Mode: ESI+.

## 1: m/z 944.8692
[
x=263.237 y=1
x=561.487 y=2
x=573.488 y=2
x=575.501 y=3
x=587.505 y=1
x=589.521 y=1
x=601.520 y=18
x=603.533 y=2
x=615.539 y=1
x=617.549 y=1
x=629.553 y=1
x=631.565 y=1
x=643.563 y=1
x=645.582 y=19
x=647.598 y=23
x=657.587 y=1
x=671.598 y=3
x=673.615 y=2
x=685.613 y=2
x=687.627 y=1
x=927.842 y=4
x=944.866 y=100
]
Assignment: Fragments: 927.842 C60H111O6+, 647.598 C42H79O4+, 645.582 C42H77O4+, 601.520 C39H69O4+. Level 3: TG 57:3 | C60H110O6 | [M+NH4]+. Only the total of carbons and double bonds is known. RT = 11.0 min

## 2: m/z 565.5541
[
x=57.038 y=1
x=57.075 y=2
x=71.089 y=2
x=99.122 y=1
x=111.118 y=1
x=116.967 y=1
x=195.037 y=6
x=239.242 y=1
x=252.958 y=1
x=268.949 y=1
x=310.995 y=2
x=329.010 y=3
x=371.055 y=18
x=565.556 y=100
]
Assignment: No annotation. RT = 11.0 min

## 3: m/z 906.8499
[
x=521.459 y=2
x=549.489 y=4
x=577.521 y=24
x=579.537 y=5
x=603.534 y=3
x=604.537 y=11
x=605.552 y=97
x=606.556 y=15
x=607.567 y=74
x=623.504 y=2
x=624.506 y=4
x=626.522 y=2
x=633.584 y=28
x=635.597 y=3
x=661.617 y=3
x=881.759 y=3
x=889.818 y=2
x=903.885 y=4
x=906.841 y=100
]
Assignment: Fragment formulas: 633.584 C41H77O4+, 607.567 C39H75O4+, 605.552 C39H73O4+, 579.537 C37H71O4+, 577.521 C37H69O4+, 549.489 C35H65O4+. [M+NH4]+ of TG 54:1, C57H108O6 (rule-based lipid annotation). RT = 11.1 min

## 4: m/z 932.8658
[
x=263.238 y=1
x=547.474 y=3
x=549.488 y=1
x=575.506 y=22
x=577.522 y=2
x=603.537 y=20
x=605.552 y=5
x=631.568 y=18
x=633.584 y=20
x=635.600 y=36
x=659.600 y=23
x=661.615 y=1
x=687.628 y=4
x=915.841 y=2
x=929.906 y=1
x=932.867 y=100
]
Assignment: Assigned ions: 659.600 C43H79O4+, 635.600 C41H79O4+, 633.584 C41H77O4+, 631.568 C41H75O4+, 603.537 C39H71O4+, 575.506 C37H67O4+. [M+NH4]+ of TG 56:2, C59H110O6 (rule-based lipid annotation). RT = 11.1 min

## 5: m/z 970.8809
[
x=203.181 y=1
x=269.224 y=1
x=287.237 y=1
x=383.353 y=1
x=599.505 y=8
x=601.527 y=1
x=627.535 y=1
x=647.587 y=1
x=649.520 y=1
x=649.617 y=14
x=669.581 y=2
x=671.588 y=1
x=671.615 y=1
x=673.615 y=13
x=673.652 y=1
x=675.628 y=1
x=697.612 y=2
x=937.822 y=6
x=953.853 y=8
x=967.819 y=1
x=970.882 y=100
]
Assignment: Fragments: 953.853 C62H113O6+, 697.612 C46H81O4+, 673.615 C44H81O4+, 669.581 C44H77O4+, 649.617 C42H81O4+, 599.505 C39H67O4+. Lipid: TG 59:4 (C62H112O6, [M+NH4]+). RT = 11.1 min

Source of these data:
Source given for the study: Homo sapiens/Rattus norvegicus
Run details: method: QTOF positive mode
Study: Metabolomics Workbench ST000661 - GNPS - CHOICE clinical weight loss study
